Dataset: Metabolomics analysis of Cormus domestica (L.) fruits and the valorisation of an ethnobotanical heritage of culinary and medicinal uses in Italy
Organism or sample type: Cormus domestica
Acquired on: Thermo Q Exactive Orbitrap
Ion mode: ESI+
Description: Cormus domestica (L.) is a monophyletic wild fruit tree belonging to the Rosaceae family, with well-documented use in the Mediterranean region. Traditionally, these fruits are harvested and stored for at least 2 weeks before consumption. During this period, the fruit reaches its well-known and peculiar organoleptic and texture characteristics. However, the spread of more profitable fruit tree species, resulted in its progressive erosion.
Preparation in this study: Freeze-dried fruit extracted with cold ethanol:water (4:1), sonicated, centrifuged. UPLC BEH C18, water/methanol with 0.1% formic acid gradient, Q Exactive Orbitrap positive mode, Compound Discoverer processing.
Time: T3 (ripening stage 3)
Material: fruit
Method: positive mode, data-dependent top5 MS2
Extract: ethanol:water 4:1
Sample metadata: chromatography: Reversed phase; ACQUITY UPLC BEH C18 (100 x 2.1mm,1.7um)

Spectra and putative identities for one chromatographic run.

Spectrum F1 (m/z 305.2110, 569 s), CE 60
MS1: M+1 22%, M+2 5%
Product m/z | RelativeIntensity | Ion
57.0701 | 34 | C4H9+
84.9598 | 9 | 
91.0543 | 10 | C7H7+
179.1070 | 16 | C11H15O2+
217.1590 | 24 | C15H21O+ (C4H8O2 lost)
219.1746 | 17 | C15H23O+ (C4H6O2 lost)
232.1826 | 6 | 
235.1696 | 18 | C15H23O2+ (C4H6O lost)
263.2011 | 100 | C17H27O2+ (C2H2O lost)
305.2116 | 25 | C19H29O3+ (precursor)
Result: The ion is C19H29O3+. Confidence 0.99.

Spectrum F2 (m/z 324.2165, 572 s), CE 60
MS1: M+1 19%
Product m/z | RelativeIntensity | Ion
57.0698 | 5 | C4H9+
57.9160 | 3 | 
65.0386 | 7 | C5H5+
67.0542 | 4 | C5H7+
74.0965 | 11 | 
120.1280 | 3 | 
121.0290 | 8 | C7H5O2+
121.0393 | 6 | 
149.0236 | 100 | C8H5O3+
194.0213 | 4 | 
Result: The ion is C18H30NO4+. Likely class: Benzene and substituted derivatives. Confidence 1.00.

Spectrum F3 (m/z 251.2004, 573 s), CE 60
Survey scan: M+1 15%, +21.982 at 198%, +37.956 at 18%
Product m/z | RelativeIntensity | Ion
67.0543 | 23 | C5H7+
69.0699 | 19 | C5H9+
81.0700 | 37 | C6H9+
93.0700 | 25 | C7H9+
95.0856 | 50 | C7H11+
107.0856 | 30 | C8H11+
109.1013 | 46 | C8H13+
121.1013 | 26 | C9H13+
135.1170 | 23 | C10H15+
191.1797 | 100 | C14H23+ (C2H4O2 lost)
Result: Neutral formula C16H26O2 ([M+H]+); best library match Sclareolide, SMILES CC1(C)CCCC2(C)C1CCC1(C)OC(=O)CC12. Class: Naphthofurans.

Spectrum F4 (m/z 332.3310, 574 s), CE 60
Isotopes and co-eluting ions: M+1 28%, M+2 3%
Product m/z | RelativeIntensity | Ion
58.0652 | 23 | C3H8N+
65.0385 | 6 | C5H5+
91.0541 | 100 | C7H7+
240.2683 | 9 | C16H34N+ (C7H8 lost)
332.3311 | 24 | C23H42N+ (precursor)
Result: [M]+ of C23H42N: Benzyl-dimethyl-tetradecylammonium, CCCCCCCCCCCCCC[N+](C)(C)Cc1ccccc1, or an isomer much like it. Likely class: Benzene and substituted derivatives. Confidence 0.95.
Possible structures for C23H42N [M]+ (probability): Benzyl-dimethyl-tetradecylammonium, CCCCCCCCCCCCCC[N+](C)(C)Cc1ccccc1 (95%); not listed (5%)

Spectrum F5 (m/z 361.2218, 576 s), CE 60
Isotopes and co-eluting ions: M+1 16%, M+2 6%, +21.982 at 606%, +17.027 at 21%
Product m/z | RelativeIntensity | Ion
57.0701 | 6 | C4H9+ from *CCCC
68.9972 | 57 | C3HO2+
87.0077 | 7 | C3H3O3+
111.0077 | 7 | C5H3O3+
129.0183 | 100 | C5H5O4+
139.0028 | 8 | 
157.0133 | 7 | C6H5O5+
185.0811 | 22 | C9H13O4+
Result: Tributyl citrate, C18H32O7, [M+H]+, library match (level 2). SMILES CCCCOC(=O)CC(O)(CC(=O)OCCCC)C(=O)OCCCC. Class: Organic acids and derivatives / Carboxylic acids and derivatives.

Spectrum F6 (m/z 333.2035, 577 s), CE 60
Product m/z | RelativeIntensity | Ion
58.0653 | 30 | 
59.0686 | 4 | 
65.0386 | 7 | C5H5+
91.0543 | 100 | C7H7+
92.0576 | 41 | 
240.2688 | 6 | 
241.2723 | 14 | 
Result: Likely formula C18H30O4 ([M+Na]+, ion C18H30NaO4+). Confidence 0.94.

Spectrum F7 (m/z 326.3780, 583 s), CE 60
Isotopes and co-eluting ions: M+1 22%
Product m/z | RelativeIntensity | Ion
57.0701 | 12 | C4H9+
58.0653 | 14 | C3H8N+
71.0856 | 3 | C5H11+
85.1012 | 2 | C6H13+
184.2062 | 2 | C12H26N+
186.2218 | 17 | C12H28N+
326.3788 | 100 | C22H48N+ (precursor)
Result: The ion is C22H48N+. Likely class: Organonitrogen compounds. Confidence 1.00.

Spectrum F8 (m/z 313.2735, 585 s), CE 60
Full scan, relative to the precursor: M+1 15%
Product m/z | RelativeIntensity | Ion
55.0545 | 32 | C4H7+
67.0543 | 49 | C5H7+
69.0700 | 100 | C5H9+
81.0700 | 66 | C6H9+
83.0855 | 39 | C6H11+
91.0543 | 66 | C7H7+
95.0856 | 67 | C7H11+
109.1013 | 65 | C8H13+
111.1170 | 26 | C8H15+
123.1170 | 54 | C9H15+
Result: The ion is C19H37O3+. Likely class: Fatty Acyls. Confidence 1.00.

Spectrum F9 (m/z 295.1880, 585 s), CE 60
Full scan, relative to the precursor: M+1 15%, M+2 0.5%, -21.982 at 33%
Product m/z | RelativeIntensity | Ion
67.0543 | 26 | C5H7+
71.0856 | 14 | C5H11+
79.0543 | 21 | C6H7+
81.0700 | 20 | C6H9+
91.0543 | 18 | C7H7+
93.0700 | 22 | C7H9+
95.0493 | 12 | C6H7O+
95.0857 | 14 | C7H11+
179.1434 | 20 | C12H19O+
295.1887 | 100 | C15H28NaO4+ (precursor)
Result: Likely formula C15H28O4 ([M+Na]+, ion C15H28NaO4+). Likely class: Fatty Acyls. Another ion of the same compound would help confirm this. Confidence 0.92.

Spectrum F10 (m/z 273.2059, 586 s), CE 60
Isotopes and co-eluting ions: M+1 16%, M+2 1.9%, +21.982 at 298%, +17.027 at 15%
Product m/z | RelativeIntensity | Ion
55.0545 | 27 | C4H7+
67.0543 | 27 | C5H7+
69.0699 | 94 | C5H9+
79.0543 | 42 | C6H7+
81.0699 | 47 | C6H9+
93.0700 | 58 | C7H9+
95.0856 | 33 | C7H11+
121.1013 | 75 | C9H13+
139.1119 | 100 | C9H15O+
203.1280 | 29 | C10H19O4+ (C5H10 lost)
Result: Likely formula C15H28O4 ([M+H]+, ion C15H29O4+). Likely class: Fatty Acyls. Confidence 0.99.
Possible structures for C15H28O4 [M+H]+ (probability): 10-O-butyl 1-O-methyl decanedioate, CCCCOC(=O)CCCCCCCCC(=O)OC (48%); not listed (52%)

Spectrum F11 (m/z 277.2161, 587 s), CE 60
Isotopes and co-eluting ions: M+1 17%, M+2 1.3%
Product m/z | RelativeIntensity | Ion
67.0543 | 66 | C5H7+
79.0543 | 98 | C6H7+
81.0699 | 65 | C6H9+
91.0543 | 67 | C7H7+
93.0700 | 100 | C7H9+
95.0492 | 36 | C6H7O+
95.0856 | 35 | C7H11+
107.0856 | 41 | C8H11+
121.1012 | 32 | C9H13+
135.1169 | 35 | C10H15+
Result: The ion is C18H29O2+. Confidence 1.00.

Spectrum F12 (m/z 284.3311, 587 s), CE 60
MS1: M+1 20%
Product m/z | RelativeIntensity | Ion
57.0701 | 8 | C4H9+
58.0653 | 4 | C3H8N+
60.0810 | 41 | C3H10N+
71.0856 | 3 | C5H11+
85.1012 | 1 | 
114.9615 | 1 | 
284.3318 | 100 | C19H42N+ (precursor)
Result: Likely formula C19H42N ([M]+, ion C19H42N+). Likely class: Organonitrogen compounds. Confidence 1.00.
Possible structures for C19H42N [M]+ (probability): cetrimonium, CCCCCCCCCCCCCCCC[N+](C)(C)C (18%); not listed (82%)

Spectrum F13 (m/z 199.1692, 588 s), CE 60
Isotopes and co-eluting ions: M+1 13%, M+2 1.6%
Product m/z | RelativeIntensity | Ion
55.0545 | 10 | C4H7+
57.9350 | 5 | 
58.9428 | 9 | 
69.0699 | 100 | C5H9+
84.9597 | 4 | 
104.9482 | 8 | 
106.9639 | 15 | 
111.1169 | 41 | C8H15+ (C4H8O2 lost)
138.9537 | 5 | 
152.9693 | 4 | 
Result: The ion is C12H23O2+. Confidence 1.00.

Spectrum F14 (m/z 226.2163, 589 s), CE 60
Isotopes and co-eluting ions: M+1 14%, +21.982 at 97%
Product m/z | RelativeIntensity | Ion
55.0545 | 32 | C4H7+
57.0701 | 30 | C4H9+
67.0543 | 18 | C5H7+
69.0700 | 100 | C5H9+
81.0700 | 22 | C6H9+
83.0856 | 42 | C6H11+
95.0856 | 19 | C7H11+
97.1013 | 26 | C7H13+
191.1797 | 23 | C14H23+ (H2O + NH3 lost)
226.2168 | 25 | C14H28NO+ (precursor)
Result: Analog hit: FA 18:1 amide | [M+H]+ | delta -56.0626 | -C4H8. So [M+H]+ of C14H27NO. Reads as C4H8 fewer (shorter chain).

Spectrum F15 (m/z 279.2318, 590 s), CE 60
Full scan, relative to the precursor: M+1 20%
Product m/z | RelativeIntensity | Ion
65.0386 | 9 | C5H5+
67.0543 | 100 | C5H7+
69.0699 | 6 | C5H9+
79.0543 | 20 | C6H7+
81.0700 | 78 | C6H9+
93.0699 | 10 | C7H9+
95.0856 | 54 | C7H11+
109.1013 | 15 | C8H13+
123.1168 | 7 | C9H15+
149.0235 | 24 | 
Result: The ion is C18H31O2+. Likely class: Fatty Acyls. Confidence 1.00.

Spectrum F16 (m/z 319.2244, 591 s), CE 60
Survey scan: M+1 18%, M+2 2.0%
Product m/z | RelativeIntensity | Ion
90.9154 | 7 | 
97.0900 | 7 | 
253.0123 | 9 | 
301.2144 | 79 | C18H30NaO2+ (H2O lost)
319.2244 | 100 | C18H32NaO3+ (precursor)
Result: The ion is C18H32NaO3+. Confidence 0.92.

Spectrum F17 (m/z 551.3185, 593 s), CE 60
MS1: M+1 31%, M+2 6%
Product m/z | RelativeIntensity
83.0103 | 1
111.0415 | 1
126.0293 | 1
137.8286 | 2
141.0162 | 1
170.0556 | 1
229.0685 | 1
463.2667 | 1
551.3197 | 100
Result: No confident match or formula.

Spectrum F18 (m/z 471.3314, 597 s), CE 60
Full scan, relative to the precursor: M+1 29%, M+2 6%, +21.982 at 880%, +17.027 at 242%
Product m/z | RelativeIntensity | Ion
57.0701 | 97 | C4H9+
89.0598 | 100 | 
91.0543 | 35 | C7H7+
93.0700 | 23 | C7H9+
95.0492 | 27 | C6H7O+
121.0649 | 73 | C8H9O+
133.0861 | 34 | 
165.0912 | 27 | C10H13O2+
233.1903 | 26 | C16H25O+
277.2168 | 20 | C18H29O2+
Result: Likely formula C26H46O7 ([M+H]+, ion C26H47O7+). Confidence 0.96.
Possible structures for C26H46O7 [M+H]+ (probability): CC(C)(C)CC(C)(C)c1ccc(OCCOCCOCCOCCOCCOCCO)cc1 (47%); CCCCCCCCc1ccc(OCCOCCOCCOCCOCCOCCO)cc1 (4%); not listed (49%)

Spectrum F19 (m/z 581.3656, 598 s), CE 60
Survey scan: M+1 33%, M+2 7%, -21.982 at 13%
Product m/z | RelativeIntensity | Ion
83.0104 | 2 | C2H4NaO2+
98.0340 | 1 | 
111.0418 | 2 | C4H8NaO2+
112.0496 | 1 | 
127.0367 | 1 | C4H8NaO3+
142.0601 | 1 | 
155.0680 | 2 | C6H12NaO3+
171.0627 | 2 | C6H12NaO4+
243.1204 | 1 | C10H20NaO5+
581.3672 | 100 | C30H54NaO9+ (precursor)
Result: Likely formula C30H54O9 ([M+Na]+, ion C30H54NaO9+). Confidence 0.95.
Possible structures for C30H54O9 [M+Na]+ (probability): Anapoe-X-114, CC(C)(C)CC(C)(C)c1ccc(OCCOCCOCCOCCOCCOCCOCCOCCO)cc1 (49%); CCCCCCCCc1ccc(OCCOCCOCCOCCOCCOCCOCCOCCO)cc1 (18%); not listed (33%)

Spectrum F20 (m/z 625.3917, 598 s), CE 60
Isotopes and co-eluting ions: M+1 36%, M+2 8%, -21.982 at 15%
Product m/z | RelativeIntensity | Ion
68.0233 | 1 | 
83.0104 | 2 | C2H4NaO2+
111.0417 | 3 | C4H8NaO2+
127.0366 | 2 | C4H8NaO3+
155.0681 | 1 | C6H12NaO3+
171.0629 | 1 | C6H12NaO4+
199.0943 | 2 | C8H16NaO4+
215.0892 | 1 | C8H16NaO5+
287.1469 | 1 | C12H24NaO6+
625.3935 | 100 | C32H58NaO10+ (precursor)
Result: Likely formula C32H58O10 ([M+Na]+, ion C32H58NaO10+). Likely class: Benzene and substituted derivatives. Confidence 0.96.
Possible structures for C32H58O10 [M+Na]+ (probability): Igepal CA, CC(C)(C)CC(C)(C)c1ccc(OCCOCCOCCOCCOCCOCCOCCOCCOCCO)cc1 (48%); CCCCCCCCc1ccccc1OCCOCCOCCOCCOCCOCCOCCOCCOCCO (4%); not listed (48%)

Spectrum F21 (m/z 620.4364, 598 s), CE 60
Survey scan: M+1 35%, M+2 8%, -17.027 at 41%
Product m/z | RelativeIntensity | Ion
57.0701 | 68 | C4H9+
87.0442 | 15 | C4H7O2+
89.0598 | 100 | C4H9O2+
91.0543 | 22 | C7H7+
118.0778 | 16 | 
121.0649 | 35 | C8H9O+
133.0861 | 46 | C6H13O3+
165.0912 | 14 | C10H13O2+
233.1903 | 28 | C16H25O+
277.2167 | 30 | C18H29O2+
Result: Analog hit: Nonoxynol-9 | CCCCCCCCCc1ccc(OCCOCCOCCOCCOCCOCCOCCOCCOCCO)cc1 | [M+NH4]+ | delta -14.0157 | -CH2. So [M+NH4]+ of C32H58O10. Likely change: one CH2 fewer (demethylated form or lower homolog). The scaffold is a hypothesis.

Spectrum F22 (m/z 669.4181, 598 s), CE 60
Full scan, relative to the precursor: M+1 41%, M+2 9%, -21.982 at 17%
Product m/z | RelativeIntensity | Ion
83.0104 | 2 | C2H4NaO2+
111.0418 | 2 | C4H8NaO2+
112.0495 | 1 | 
127.0367 | 2 | C4H8NaO3+
155.0681 | 2 | C6H12NaO3+
171.0629 | 2 | C6H12NaO4+
199.0945 | 1 | C8H16NaO4+
243.1205 | 2 | C10H20NaO5+
331.1734 | 1 | C14H28NaO7+
669.4197 | 100 | C34H62NaO11+ (precursor)
Result: Likely formula C34H62O11 ([M+Na]+, ion C34H62NaO11+). Likely class: Benzene and substituted derivatives. Confidence 0.99.
Possible structures for C34H62O11 [M+Na]+ (probability): Oxtoxynol-10, CC(C)(C)CC(C)(C)c1ccc(OCCOCCOCCOCCOCCOCCOCCOCCOCCOCCO)cc1 (49%); CC(C)(C)CC(C)(C)c1ccccc1OCCOCCOCCOCCOCCOCCOCCOCCOCCOCCO (5%); CCOC(COCCOCCOCCOCCOCCOCCOCCOCCO)Oc1ccc(C(C)(C)CC(C)(C)C)cc1 (4%); CC(C)(C)c1ccc(OCCOCCOCCOCCOCCOCCOCCOCCOCCOCCO)c(C(C)(C)C)c1 (4%); not listed (38%)

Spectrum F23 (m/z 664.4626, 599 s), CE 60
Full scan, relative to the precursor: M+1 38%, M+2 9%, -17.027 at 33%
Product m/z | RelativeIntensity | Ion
57.0701 | 77 | C4H9+
87.0441 | 19 | C4H7O2+
89.0598 | 100 | C4H9O2+
91.0543 | 27 | C7H7+
118.0778 | 22 | C9H10+•
121.0649 | 32 | C8H9O+
133.0860 | 45 | C6H13O3+
147.0806 | 14 | C10H11O+
233.1902 | 27 | C16H25O+
277.2166 | 29 | C18H29O2+
Result: Likely formula C34H62O11 ([M+NH4]+, ion C34H66NO11+). Confidence 0.95.
Possible structures for C34H62O11 [M+NH4]+ (probability): Oxtoxynol-10, CC(C)(C)CC(C)(C)c1ccc(OCCOCCOCCOCCOCCOCCOCCOCCOCCOCCO)cc1 (48%); CCCCCCCCc1ccc(OCCOCCOCCOCCOCCOCCOCCOCCOCCOCCO)cc1 (10%); not listed (42%)

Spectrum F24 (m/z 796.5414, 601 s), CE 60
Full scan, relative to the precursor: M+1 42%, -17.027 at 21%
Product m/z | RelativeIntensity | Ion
57.0701 | 70 | C4H9+
87.0441 | 28 | C4H7O2+
89.0598 | 100 | C4H9O2+
91.0543 | 24 | C7H7+
118.0779 | 18 | C9H10+•
121.0649 | 24 | C8H9O+
133.0861 | 43 | C6H13O3+
147.0805 | 13 | C10H11O+
233.1904 | 28 | C16H25O+
277.2167 | 30 | C18H29O2+
Result: Likely formula C40H74O14 ([M+NH4]+, ion C40H78NO14+). Likely class: Benzene and substituted derivatives. Confidence 0.94.
Possible structures for C40H74O14 [M+NH4]+ (probability): Triton X-100.13, CC(C)(C)CC(C)(C)c1ccc(OCCOCCOCCOCCOCCOCCOCCOCCOCCOCCOCCOCCOCCO)cc1 (48%); CCCCCCCCc1ccc(OCCOCCOCCOCCOCCOCCOCCOCCOCCOCCOCCOCCOCCO)cc1 (15%); not listed (37%)

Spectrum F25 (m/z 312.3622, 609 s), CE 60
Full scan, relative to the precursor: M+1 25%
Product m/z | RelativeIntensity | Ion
55.0543 | 1 | 
57.0701 | 9 | C4H9+
58.0653 | 5 | C3H8N+
60.0809 | 37 | C3H10N+
69.0699 | 3 | C5H9+
71.0857 | 3 | C5H11+
85.1011 | 1 | 
90.9767 | 3 | 
109.1014 | 1 | 
312.3629 | 100 | C21H46N+ (precursor)
Result: The ion is C21H46N+. Confidence 0.99.

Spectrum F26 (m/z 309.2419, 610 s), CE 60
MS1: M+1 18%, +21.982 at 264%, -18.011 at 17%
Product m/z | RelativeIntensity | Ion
55.0544 | 39 | C4H7+
67.0542 | 100 | C5H7+
71.0856 | 64 | C5H11+
79.0542 | 77 | C6H7+
81.0699 | 71 | C6H9+
91.0543 | 79 | C7H7+
93.0700 | 87 | C7H9+
95.0856 | 47 | C7H11+
99.0806 | 45 | C6H11O+
179.1432 | 61 | C12H19O+
Result: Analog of FA 18:3;O; mass difference +14.0157, +CH2. Ion C19H33O3+, neutral C19H32O3. Suggests one more CH2 (methylated form or homolog). The scaffold is a hypothesis.

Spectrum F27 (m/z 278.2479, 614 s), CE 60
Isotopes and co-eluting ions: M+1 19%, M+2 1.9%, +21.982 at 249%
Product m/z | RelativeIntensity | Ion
67.0543 | 100 | C5H7+
69.0699 | 13 | C5H9+
79.0543 | 37 | C6H7+
81.0700 | 94 | C6H9+
91.0543 | 17 | C7H7+
93.0700 | 27 | C7H9+
95.0856 | 60 | C7H11+
107.0856 | 16 | C8H11+
109.1013 | 26 | C8H13+
261.2216 | 18 | C18H29O+ (NH3 lost)
Result: The ion is C18H32NO+. Likely class: Fatty Acyls. Confidence 0.98.

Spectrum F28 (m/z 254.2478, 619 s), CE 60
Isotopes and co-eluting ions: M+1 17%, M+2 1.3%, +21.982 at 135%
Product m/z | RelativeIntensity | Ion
55.0544 | 40 | C4H7+
57.0701 | 44 | C4H9+
67.0543 | 24 | C5H7+
69.0699 | 100 | C5H9+
81.0699 | 35 | C6H9+
83.0856 | 72 | C6H11+
93.0699 | 21 | C7H9+
95.0856 | 26 | C7H11+
97.1013 | 41 | C7H13+
254.2481 | 22 | C16H32NO+ (precursor)
Result: The ion is C16H32NO+. Confidence 1.00.

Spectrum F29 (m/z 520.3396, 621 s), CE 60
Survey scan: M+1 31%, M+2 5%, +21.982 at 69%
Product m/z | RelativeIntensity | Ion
56.0497 | 5 | C3H6N+
60.0809 | 31 | C3H10N+
67.0543 | 7 | C5H7+
71.0730 | 31 | 
81.0700 | 5 | C6H9+
86.0965 | 88 | C5H12N+
98.9843 | 29 | H4O4P+
104.1071 | 100 | C5H14NO+
125.0000 | 50 | C2H6O4P+
184.0736 | 98 | C5H15NO4P+
Result: Lipid: LPC 18:2 (C26H50NO7P, [M+H]+). Double-bond position and branching are not determined.

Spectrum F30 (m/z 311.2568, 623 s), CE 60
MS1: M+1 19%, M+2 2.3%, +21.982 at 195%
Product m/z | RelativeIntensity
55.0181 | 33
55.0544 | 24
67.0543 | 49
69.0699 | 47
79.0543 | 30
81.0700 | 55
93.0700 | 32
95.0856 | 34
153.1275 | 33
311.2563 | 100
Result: Unassigned.

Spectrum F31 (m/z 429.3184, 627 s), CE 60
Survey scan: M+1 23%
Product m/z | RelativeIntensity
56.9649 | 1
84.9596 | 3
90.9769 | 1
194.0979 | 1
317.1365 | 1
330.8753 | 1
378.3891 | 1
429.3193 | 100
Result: Unknown.

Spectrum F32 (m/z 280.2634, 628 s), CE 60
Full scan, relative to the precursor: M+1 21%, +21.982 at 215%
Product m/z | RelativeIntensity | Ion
55.0544 | 34 | C4H7+
67.0542 | 95 | C5H7+
69.0699 | 70 | C5H9+
79.0542 | 35 | C6H7+
81.0699 | 100 | C6H9+
83.0855 | 45 | C6H11+
91.0542 | 26 | C7H7+
93.0699 | 25 | C7H9+
95.0855 | 79 | C7H11+
109.1012 | 36 | C8H13+
Result: The ion is C18H34NO+. Likely class: Fatty Acyls. Confidence 1.00.

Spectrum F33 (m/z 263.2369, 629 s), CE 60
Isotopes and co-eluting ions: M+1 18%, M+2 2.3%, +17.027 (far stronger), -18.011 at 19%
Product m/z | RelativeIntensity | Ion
67.0543 | 100 | C5H7+
79.0543 | 33 | C6H7+
81.0699 | 100 | C6H9+
91.0543 | 22 | C7H7+
93.0700 | 21 | C7H9+
95.0856 | 69 | C7H11+
105.0700 | 12 | C8H9+
109.1013 | 26 | C8H13+
245.2267 | 12 | C18H29+ (H2O lost)
263.2373 | 25 | C18H31O+ (precursor)
Result: The ion is C18H31O+. Likely class: Fatty Acyls. Confidence 1.00.

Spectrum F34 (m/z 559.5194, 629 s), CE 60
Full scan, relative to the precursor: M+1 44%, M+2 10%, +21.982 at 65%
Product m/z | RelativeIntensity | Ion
55.0545 | 42 | C4H7+
67.0543 | 95 | C5H7+
69.0699 | 72 | C5H9+
79.0543 | 34 | C6H7+
81.0700 | 100 | C6H9+
83.0856 | 42 | C6H11+
91.0543 | 28 | C7H7+
93.0700 | 25 | C7H9+
95.0856 | 79 | C7H11+
109.1014 | 37 | C8H13+
Result: The ion is C36H67N2O2+. Confidence 0.95.

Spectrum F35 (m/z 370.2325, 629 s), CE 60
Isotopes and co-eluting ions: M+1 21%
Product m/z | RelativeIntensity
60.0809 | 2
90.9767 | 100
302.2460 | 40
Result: No annotation.

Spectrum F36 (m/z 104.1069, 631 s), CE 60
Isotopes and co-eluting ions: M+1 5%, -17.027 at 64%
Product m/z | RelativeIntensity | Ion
58.0653 | 6 | C3H8N+ (C2H6O lost)
59.0731 | 1 | 
60.0809 | 35 | C3H10N+ (C2H4O lost)
104.1071 | 100 | C5H14NO+ (precursor)
Result: The ion is C5H14NO+. Likely class: Organonitrogen compounds. May be an in-source fragment. Confidence 1.00.

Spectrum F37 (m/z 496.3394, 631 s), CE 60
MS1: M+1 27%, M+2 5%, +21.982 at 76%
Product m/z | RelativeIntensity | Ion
56.0497 | 3 | 
57.0701 | 4 | 
60.0809 | 27 | C3H10N+
71.0730 | 27 | 
86.0965 | 83 | C5H12N+
98.9842 | 25 | H4O4P+
104.1071 | 98 | C5H14NO+
124.9999 | 46 | C2H6O4P+
184.0736 | 100 | C5H15NO4P+
478.3296 | 4 | 
Result: LPC 16:0, C24H50NO7P, [M+H]+; lysophosphatidylcholine by its class-specific fragments.

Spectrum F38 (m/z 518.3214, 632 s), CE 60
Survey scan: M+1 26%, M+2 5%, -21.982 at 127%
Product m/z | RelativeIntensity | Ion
56.0497 | 3 | 
57.0701 | 6 | 
60.0809 | 13 | 
71.0730 | 15 | 
71.0856 | 3 | 
86.0965 | 34 | C5H12N+
104.1071 | 100 | C5H14NO+
146.9819 | 17 | C2H5NaO4P+
313.2742 | 11 | C19H37O3+
459.2488 | 59 | C21H41NaO7P+ (C3H9N lost)
Result: C24H50NO7P, seen as [M+Na]+: LPC 16:0. (lysophosphatidylcholine)
